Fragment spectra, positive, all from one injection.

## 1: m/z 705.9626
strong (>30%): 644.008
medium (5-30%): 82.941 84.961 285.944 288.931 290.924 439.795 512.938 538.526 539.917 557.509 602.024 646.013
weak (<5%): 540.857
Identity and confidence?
Level 4: C14H16FN7O19P2 | [M+K]+. Observed at 0.7 min.

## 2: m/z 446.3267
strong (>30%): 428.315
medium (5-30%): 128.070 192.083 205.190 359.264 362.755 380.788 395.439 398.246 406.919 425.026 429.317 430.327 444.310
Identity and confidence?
The ion is C27H44NO4+. Likely class: Steroids and steroid derivatives. Observed at 4.1 min.
Annotated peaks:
- m/z 128.070 C6H10NO2+
- m/z 428.315 C27H42NO3+

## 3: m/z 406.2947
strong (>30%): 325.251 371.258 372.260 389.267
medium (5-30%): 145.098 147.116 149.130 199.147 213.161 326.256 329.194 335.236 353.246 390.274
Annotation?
Ion C24H40NO4+, likely [M+NH4]+ of C24H36O4; structure open. Likely class: Steroids and steroid derivatives. Observed at 5.2 min.
Annotated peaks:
- m/z 147.116 C11H15+
- m/z 199.147 C15H19+
- m/z 325.251 C23H33O+
- m/z 335.236 C24H31O+
- m/z 353.246 C24H33O2+
- m/z 371.258 C24H35O3+
- m/z 389.267 C24H37O4+
- m/z 390.274 C24H38O4+•
Possible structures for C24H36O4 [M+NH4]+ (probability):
- 3,12-Diketocholanic acid, CC(CCC(=O)O)C1CCC2C3CCC4CC(=O)CCC4(C)C3CC(=O)C12C (0.40)
- 3,7-Diketocholanic acid, CC(CCC(=O)O)C1CCC2C3C(=O)CC4CC(=O)CCC4(C)C3CCC12C (0.03)
- something else (0.57)

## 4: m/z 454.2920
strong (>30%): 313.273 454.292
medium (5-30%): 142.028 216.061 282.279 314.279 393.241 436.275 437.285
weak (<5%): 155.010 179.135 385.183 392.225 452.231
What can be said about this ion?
Level 3: LPE 16:0 | C21H44NO7P | [M+H]+. Branching and the place of the chain on the backbone are not determined. Observed at 5.9 min.
Annotated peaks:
- m/z 282.279 C18H36NO+
- m/z 313.273 C19H37O3+
- m/z 393.241 C19H38O6P+
- m/z 454.292 precursor

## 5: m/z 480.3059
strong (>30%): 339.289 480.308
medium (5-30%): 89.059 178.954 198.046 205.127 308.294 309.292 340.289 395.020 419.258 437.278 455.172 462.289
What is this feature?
Lipid: LPE 18:1 (C23H46NO7P, [M+H]+). The chain is known only by its carbons and double bonds. Observed at 6.0 min.
Annotated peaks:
- m/z 89.059 C4H9O2+
- m/z 308.294 C20H38NO+
- m/z 339.289 C21H39O3+
- m/z 480.308 precursor

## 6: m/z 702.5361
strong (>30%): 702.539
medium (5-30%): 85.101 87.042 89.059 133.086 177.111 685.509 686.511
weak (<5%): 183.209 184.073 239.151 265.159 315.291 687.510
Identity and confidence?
The ion is C35H76NO12+. Observed at 6.9 min.
Annotated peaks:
- m/z 85.101 C6H13+
- m/z 89.059 C4H9O2+
- m/z 133.086 C6H13O3+
- m/z 177.111 C8H17O4+
- m/z 183.209 C13H27+
- m/z 184.073 C9H12O4+•
- m/z 239.151 C13H21NO3+•
- m/z 265.159 C19H21O+
- m/z 315.291 C22H37N+•
- m/z 685.509 C35H73O12+
- m/z 702.539 precursor

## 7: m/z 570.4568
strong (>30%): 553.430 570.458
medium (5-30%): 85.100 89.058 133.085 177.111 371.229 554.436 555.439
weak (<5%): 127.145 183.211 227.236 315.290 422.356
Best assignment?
Ion C29H64NO9+, likely [M+NH4]+ of C29H60O9; structure open. Likely class: Organooxygen compounds. Observed at 6.9 min.
Annotated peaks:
- m/z 85.100 C6H13+
- m/z 133.085 C6H13O3+
- m/z 177.111 C8H17O4+
- m/z 183.211 C13H27+
- m/z 227.236 C15H31O+
- m/z 371.229 C16H35O9+
- m/z 553.430 C29H61O9+
- m/z 570.458 precursor
Possible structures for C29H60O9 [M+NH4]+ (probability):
- CCCCCCCCCCCCCOCCOCCOCCOCCOCCOCCOCCOCCO (0.33)
- CC(C)CCCCCCCCCCOCCOCCOCCOCCOCCOCCOCCOCCO (0.07)
- something else (0.60)

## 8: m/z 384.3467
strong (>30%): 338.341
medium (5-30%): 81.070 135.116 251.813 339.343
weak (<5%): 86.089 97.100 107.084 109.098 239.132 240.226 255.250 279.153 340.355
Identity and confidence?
The ion is C23H46NO3+. Observed at 7.7 min.
Annotated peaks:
- m/z 81.070 C6H9+
- m/z 135.116 C10H15+
- m/z 338.341 C22H44NO+
- m/z 340.355 C22H46NO+

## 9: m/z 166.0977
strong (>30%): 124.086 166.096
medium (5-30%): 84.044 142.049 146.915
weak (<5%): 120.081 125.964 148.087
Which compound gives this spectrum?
Ion C8H12N3O+, likely [M+H]+ of C8H11N3O; structure open. Observed at 8.1 min.
Annotated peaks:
- m/z 84.044 C4H6NO+
- m/z 124.086 C6H10N3+
- m/z 148.087 C8H10N3+
- m/z 166.096 precursor
Possible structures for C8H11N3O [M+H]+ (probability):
- N-(4,6-dimethylpyrimidin-2-yl)acetamide, CC(=O)Nc1nc(C)cc(C)n1 (0.05)
- N-(2,5-dimethylpyrimidin-4-yl)acetamide, CC(=O)Nc1nc(C)ncc1C (in silico) (0.05)
- something else (0.90)

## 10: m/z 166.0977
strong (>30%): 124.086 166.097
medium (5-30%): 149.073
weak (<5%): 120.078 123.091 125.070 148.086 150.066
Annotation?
The ion is C8H12N3O+. Observed at 8.7 min.
Annotated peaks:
- m/z 123.091 C7H11N2+
- m/z 124.086 C6H10N3+
- m/z 125.070 C6H9N2O+
- m/z 148.086 C8H10N3+
- m/z 150.066 C7H8N3O+
- m/z 166.097 precursor

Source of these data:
Organism or sample type: Homo sapiens
Instrument: maXis impact HD
Preparation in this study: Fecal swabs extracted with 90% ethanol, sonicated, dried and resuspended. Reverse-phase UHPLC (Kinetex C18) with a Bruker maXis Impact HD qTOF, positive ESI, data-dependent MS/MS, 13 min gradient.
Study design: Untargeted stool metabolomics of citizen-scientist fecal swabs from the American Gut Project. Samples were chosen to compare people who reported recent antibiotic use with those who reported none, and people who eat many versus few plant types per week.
Material: stool (fecal swab)
Extract: 90% ethanol-water
Method: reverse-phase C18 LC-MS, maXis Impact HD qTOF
Study: American Gut Phase 1 - Metabolomics
